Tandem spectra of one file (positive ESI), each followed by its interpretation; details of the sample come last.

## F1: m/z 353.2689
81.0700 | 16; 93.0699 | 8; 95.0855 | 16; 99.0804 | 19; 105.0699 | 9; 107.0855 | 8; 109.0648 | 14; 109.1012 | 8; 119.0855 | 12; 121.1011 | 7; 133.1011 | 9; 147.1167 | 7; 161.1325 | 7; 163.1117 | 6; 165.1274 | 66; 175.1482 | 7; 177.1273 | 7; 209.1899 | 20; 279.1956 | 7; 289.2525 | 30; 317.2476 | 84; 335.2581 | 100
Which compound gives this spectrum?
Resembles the [M+H]+ spectrum of FA 18:2;O (m/z 297.2424); the precursor differs by +C3H4O. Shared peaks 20, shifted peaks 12. Formula C21H36O4, [M+H]+. The link is tentative. RT = 10.5 min.
Peak assignments: 335.2581 = C21H35O3+ (H2O lost) | 317.2476 = C21H33O2+ (2 H2O lost) | 289.2525 = C20H33O+ (CH2O2 + H2O lost) | 279.1956 = C17H27O3+ (C4H10O lost) | 177.1273 = C12H17O+ | 175.1482 = C13H19+ | 165.1274 = C11H17O+ | 163.1117 = C11H15O+ | 161.1325 = C12H17+ | 147.1167 = C11H15+ | 133.1011 = C10H13+ | 121.1011 = C9H13+ | 119.0855 = C9H11+ | 109.1012 = C8H13+ | 107.0855 = C8H11+ | 105.0699 = C8H9+ | 99.0804 = C6H11O+ | 95.0855 = C7H11+ | 93.0699 = C7H9+ | 81.0700 = C6H9+

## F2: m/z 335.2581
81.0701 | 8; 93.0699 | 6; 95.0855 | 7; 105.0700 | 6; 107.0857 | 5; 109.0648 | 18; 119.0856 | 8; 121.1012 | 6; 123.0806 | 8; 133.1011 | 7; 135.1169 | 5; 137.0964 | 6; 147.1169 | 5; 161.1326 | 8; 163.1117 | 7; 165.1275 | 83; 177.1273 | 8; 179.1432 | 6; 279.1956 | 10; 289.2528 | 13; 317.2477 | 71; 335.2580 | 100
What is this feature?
Ion formula C21H35O3+; adduct and structure open. May be an in-source fragment of F1. RT = 10.5 min.
Peak assignments: 335.2580 = precursor | 317.2477 = C21H33O2+ (H2O lost) | 289.2528 = C20H33O+ (CH2O2 lost) | 279.1956 = C17H27O3+ (C4H8 lost) | 179.1432 = C12H19O+ | 177.1273 = C12H17O+ | 165.1275 = C11H17O+ | 163.1117 = C11H15O+ | 161.1326 = C12H17+ | 147.1169 = C11H15+ | 137.0964 = C9H13O+ | 135.1169 = C10H15+ | 133.1011 = C10H13+ | 123.0806 = C8H11O+ | 121.1012 = C9H13+ | 119.0856 = C9H11+ | 109.0648 = C7H9O+ | 107.0857 = C8H11+ | 105.0700 = C8H9+ | 95.0855 = C7H11+ | 93.0699 = C7H9+ | 81.0701 = C6H9+

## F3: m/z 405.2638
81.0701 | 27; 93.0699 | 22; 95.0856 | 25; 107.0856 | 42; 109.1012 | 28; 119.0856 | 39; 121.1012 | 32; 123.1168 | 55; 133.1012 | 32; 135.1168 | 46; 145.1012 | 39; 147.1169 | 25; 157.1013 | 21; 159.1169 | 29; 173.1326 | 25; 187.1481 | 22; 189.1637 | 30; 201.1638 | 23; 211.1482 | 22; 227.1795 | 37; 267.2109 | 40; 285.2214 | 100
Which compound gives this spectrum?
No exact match. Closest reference: 5-[5-(acetyloxymethyl)-1,2,4a-trimethyl-7-oxo-3,4,8,8a-tetrahydro-2H-naphthalen-1-yl]-3-methylpentanoic acid, CC(=O)OCC1=CC(=O)CC2C1(C)CCC(C)C2(C)CCC(C)CC(=O)O ([M+H]+ 379.2479), shifted by +26.0157 (+C2H2). 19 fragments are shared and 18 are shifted. So [M+H]+ of C24H36O5. Probably C2H2 more (two carbons and a double bond); the site is not known. The link is tentative. RT = 10.5 min.
Peak assignments: 285.2214 = C20H29O+ | 267.2109 = C20H27+ | 211.1482 = C16H19+ | 201.1638 = C15H21+ | 187.1481 = C14H19+ | 173.1326 = C13H17+ | 159.1169 = C12H15+ | 157.1013 = C12H13+ | 147.1169 = C11H15+ | 145.1012 = C11H13+ | 135.1168 = C10H15+ | 133.1012 = C10H13+ | 123.1168 = C9H15+ | 121.1012 = C9H13+ | 119.0856 = C9H11+ | 109.1012 = C8H13+ | 107.0856 = C8H11+ | 95.0856 = C7H11+ | 93.0699 = C7H9+ | 81.0701 = C6H9+

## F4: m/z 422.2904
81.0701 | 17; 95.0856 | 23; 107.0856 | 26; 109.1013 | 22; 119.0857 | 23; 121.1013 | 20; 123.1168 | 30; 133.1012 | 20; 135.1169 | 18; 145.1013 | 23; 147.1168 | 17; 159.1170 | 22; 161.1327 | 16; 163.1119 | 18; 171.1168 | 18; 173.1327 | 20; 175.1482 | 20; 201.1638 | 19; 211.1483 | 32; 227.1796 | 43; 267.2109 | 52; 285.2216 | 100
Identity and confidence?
C24H40NO5+; most likely C24H36O5 as [M+NH4]+. No structure assigned. RT = 10.6 min.
Peak assignments: 285.2216 = C20H29O+ | 227.1796 = C17H23+ | 211.1483 = C16H19+ | 201.1638 = C15H21+ | 175.1482 = C13H19+ | 173.1327 = C13H17+ | 171.1168 = C13H15+ | 163.1119 = C11H15O+ | 161.1327 = C12H17+ | 159.1170 = C12H15+ | 147.1168 = C11H15+ | 145.1013 = C11H13+ | 135.1169 = C10H15+ | 133.1012 = C10H13+ | 123.1168 = C9H15+ | 121.1013 = C9H13+ | 119.0857 = C9H11+ | 109.1013 = C8H13+ | 107.0856 = C8H11+ | 95.0856 = C7H11+ | 81.0701 = C6H9+

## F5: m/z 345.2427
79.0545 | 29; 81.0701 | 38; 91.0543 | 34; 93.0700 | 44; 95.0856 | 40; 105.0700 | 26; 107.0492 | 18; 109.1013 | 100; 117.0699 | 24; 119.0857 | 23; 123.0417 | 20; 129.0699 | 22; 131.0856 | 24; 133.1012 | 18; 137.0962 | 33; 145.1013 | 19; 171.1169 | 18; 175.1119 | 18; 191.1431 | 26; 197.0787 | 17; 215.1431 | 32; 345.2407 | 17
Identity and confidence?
Ion formula C22H33O3+; adduct and structure open. RT = 10.6 min.
Peak assignments: 345.2407 = precursor | 215.1431 = C15H19O+ | 191.1431 = C13H19O+ | 175.1119 = C12H15O+ | 171.1169 = C13H15+ | 145.1013 = C11H13+ | 137.0962 = C9H13O+ | 133.1012 = C10H13+ | 131.0856 = C10H11+ | 129.0699 = C10H9+ | 119.0857 = C9H11+ | 117.0699 = C9H9+ | 109.1013 = C8H13+ | 107.0492 = C7H7O+ | 105.0700 = C8H9+ | 95.0856 = C7H11+ | 93.0700 = C7H9+ | 91.0543 = C7H7+ | 81.0701 = C6H9+ | 79.0545 = C6H7+

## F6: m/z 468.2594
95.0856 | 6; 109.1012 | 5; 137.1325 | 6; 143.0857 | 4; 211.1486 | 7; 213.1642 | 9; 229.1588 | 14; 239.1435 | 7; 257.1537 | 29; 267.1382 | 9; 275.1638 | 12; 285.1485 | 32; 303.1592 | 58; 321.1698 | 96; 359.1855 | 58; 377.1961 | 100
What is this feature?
C24H38NO8+; most likely C24H34O8 as [M+NH4]+. No structure assigned. RT = 10.6 min.
Peak assignments: 377.1961 = C21H29O6+ (C3H9NO2 lost) | 359.1855 = C21H27O5+ | 321.1698 = C18H25O5+ | 303.1592 = C18H23O4+ | 275.1638 = C17H23O3+ | 257.1537 = C17H21O2+ | 239.1435 = C17H19O+ | 229.1588 = C16H21O+ | 213.1642 = C16H21+ | 211.1486 = C16H19+ | 143.0857 = C11H11+ | 137.1325 = C10H17+ | 109.1012 = C8H13+ | 95.0856 = C7H11+

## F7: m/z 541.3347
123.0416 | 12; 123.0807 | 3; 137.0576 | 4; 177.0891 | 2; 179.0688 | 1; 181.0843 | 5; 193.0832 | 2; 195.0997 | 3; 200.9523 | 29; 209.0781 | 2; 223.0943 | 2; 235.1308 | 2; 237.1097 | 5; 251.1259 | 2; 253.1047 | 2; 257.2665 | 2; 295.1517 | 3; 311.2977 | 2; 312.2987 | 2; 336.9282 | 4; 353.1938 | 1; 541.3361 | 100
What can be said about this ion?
Unknown. RT = 10.7 min

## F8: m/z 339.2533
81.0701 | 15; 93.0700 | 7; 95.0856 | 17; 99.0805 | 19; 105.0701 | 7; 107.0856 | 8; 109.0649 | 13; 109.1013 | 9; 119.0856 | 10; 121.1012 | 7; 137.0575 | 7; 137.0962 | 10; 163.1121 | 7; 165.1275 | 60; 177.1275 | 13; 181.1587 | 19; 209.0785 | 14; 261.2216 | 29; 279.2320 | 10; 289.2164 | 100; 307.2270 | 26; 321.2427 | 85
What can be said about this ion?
Ion formula C20H35O4+; adduct and structure open. RT = 10.7 min.
Peak assignments: 321.2427 = C20H33O3+ (H2O lost) | 307.2270 = C19H31O3+ (CH4O lost) | 289.2164 = C19H29O2+ (CH6O2 lost) | 279.2320 = C18H31O2+ (C2H4O2 lost) | 261.2216 = C18H29O+ (C2H6O3 lost) | 181.1587 = C12H21O+ | 177.1275 = C12H17O+ | 165.1275 = C11H17O+ | 163.1121 = C11H15O+ | 137.0962 = C9H13O+ | 121.1012 = C9H13+ | 119.0856 = C9H11+ | 109.1013 = C8H13+ | 109.0649 = C7H9O+ | 107.0856 = C8H11+ | 105.0701 = C8H9+ | 99.0805 = C6H11O+ | 95.0856 = C7H11+ | 93.0700 = C7H9+ | 81.0701 = C6H9+

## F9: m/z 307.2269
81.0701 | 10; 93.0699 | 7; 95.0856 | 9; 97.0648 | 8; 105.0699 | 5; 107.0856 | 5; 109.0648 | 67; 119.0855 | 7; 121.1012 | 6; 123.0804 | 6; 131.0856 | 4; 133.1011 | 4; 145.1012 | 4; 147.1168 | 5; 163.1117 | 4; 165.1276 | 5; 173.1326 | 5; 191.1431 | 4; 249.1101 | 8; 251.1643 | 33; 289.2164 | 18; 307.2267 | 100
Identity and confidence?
Ion formula C19H31O3+; adduct and structure open. RT = 10.8 min.
Peak assignments: 307.2267 = precursor | 289.2164 = C19H29O2+ (H2O lost) | 251.1643 = C15H23O3+ (C4H8 lost) | 191.1431 = C13H19O+ | 173.1326 = C13H17+ | 165.1276 = C11H17O+ | 163.1117 = C11H15O+ | 147.1168 = C11H15+ | 145.1012 = C11H13+ | 133.1011 = C10H13+ | 131.0856 = C10H11+ | 123.0804 = C8H11O+ | 121.1012 = C9H13+ | 119.0855 = C9H11+ | 109.0648 = C7H9O+ | 107.0856 = C8H11+ | 105.0699 = C8H9+ | 97.0648 = C6H9O+ | 95.0856 = C7H11+ | 93.0699 = C7H9+ | 81.0701 = C6H9+

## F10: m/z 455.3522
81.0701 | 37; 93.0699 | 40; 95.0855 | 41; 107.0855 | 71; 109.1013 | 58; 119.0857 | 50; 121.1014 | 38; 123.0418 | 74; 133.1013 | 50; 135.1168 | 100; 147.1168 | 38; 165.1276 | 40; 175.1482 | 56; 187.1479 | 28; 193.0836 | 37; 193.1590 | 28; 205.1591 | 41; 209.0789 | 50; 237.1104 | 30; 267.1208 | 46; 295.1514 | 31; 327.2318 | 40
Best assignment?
Ion formula C30H47O3+; adduct and structure open. RT = 10.9 min.
Peak assignments: 327.2318 = C22H31O2+ | 205.1591 = C14H21O+ | 193.1590 = C13H21O+ | 187.1479 = C14H19+ | 175.1482 = C13H19+ | 165.1276 = C11H17O+ | 147.1168 = C11H15+ | 135.1168 = C10H15+ | 133.1013 = C10H13+ | 121.1014 = C9H13+ | 119.0857 = C9H11+ | 109.1013 = C8H13+ | 107.0855 = C8H11+ | 95.0855 = C7H11+ | 93.0699 = C7H9+ | 81.0701 = C6H9+

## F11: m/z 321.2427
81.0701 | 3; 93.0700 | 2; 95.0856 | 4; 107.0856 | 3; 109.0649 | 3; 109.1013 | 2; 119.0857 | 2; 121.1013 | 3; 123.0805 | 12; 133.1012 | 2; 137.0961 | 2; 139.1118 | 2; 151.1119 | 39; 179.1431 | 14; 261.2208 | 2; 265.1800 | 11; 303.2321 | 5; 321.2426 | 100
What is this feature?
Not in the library, but it fragments like FA 18:3 offset by +42.0106 = +C2H2O. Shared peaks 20, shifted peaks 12. Ion C20H33O3+, neutral C20H32O3. Treat the relationship as a lead only. RT = 10.9 min.
Peak assignments: 321.2426 = precursor | 303.2321 = C20H31O2+ (H2O lost) | 265.1800 = C16H25O3+ (C4H8 lost) | 261.2208 = C18H29O+ (C2H4O2 lost) | 179.1431 = C12H19O+ | 151.1119 = C10H15O+ | 139.1118 = C9H15O+ | 137.0961 = C9H13O+ | 133.1012 = C10H13+ | 123.0805 = C8H11O+ | 121.1013 = C9H13+ | 119.0857 = C9H11+ | 109.1013 = C8H13+ | 109.0649 = C7H9O+ | 107.0856 = C8H11+ | 95.0856 = C7H11+ | 93.0700 = C7H9+ | 81.0701 = C6H9+

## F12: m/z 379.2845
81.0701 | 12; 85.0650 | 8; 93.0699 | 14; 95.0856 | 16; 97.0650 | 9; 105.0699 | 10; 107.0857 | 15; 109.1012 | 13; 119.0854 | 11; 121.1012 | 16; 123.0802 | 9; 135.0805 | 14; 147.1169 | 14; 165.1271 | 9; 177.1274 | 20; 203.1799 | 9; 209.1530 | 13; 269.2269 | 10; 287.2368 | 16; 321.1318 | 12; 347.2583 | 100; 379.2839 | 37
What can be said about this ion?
Ion formula C23H39O4+; adduct and structure open. RT = 10.9 min.
Peak assignments: 379.2839 = precursor | 347.2583 = C22H35O3+ (CH4O lost) | 287.2368 = C20H31O+ (C3H8O3 lost) | 269.2269 = C20H29+ | 209.1530 = C13H21O2+ | 203.1799 = C15H23+ | 177.1274 = C12H17O+ | 165.1271 = C11H17O+ | 147.1169 = C11H15+ | 135.0805 = C9H11O+ | 123.0802 = C8H11O+ | 121.1012 = C9H13+ | 119.0854 = C9H11+ | 109.1012 = C8H13+ | 107.0857 = C8H11+ | 105.0699 = C8H9+ | 97.0650 = C6H9O+ | 95.0856 = C7H11+ | 93.0699 = C7H9+ | 85.0650 = C5H9O+ | 81.0701 = C6H9+

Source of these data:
Species named by the depositors: Coral
Instrument: Q Exactive
Study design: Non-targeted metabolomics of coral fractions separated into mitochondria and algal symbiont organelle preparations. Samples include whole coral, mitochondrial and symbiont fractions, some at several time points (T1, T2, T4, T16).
Title: Coral Organelles
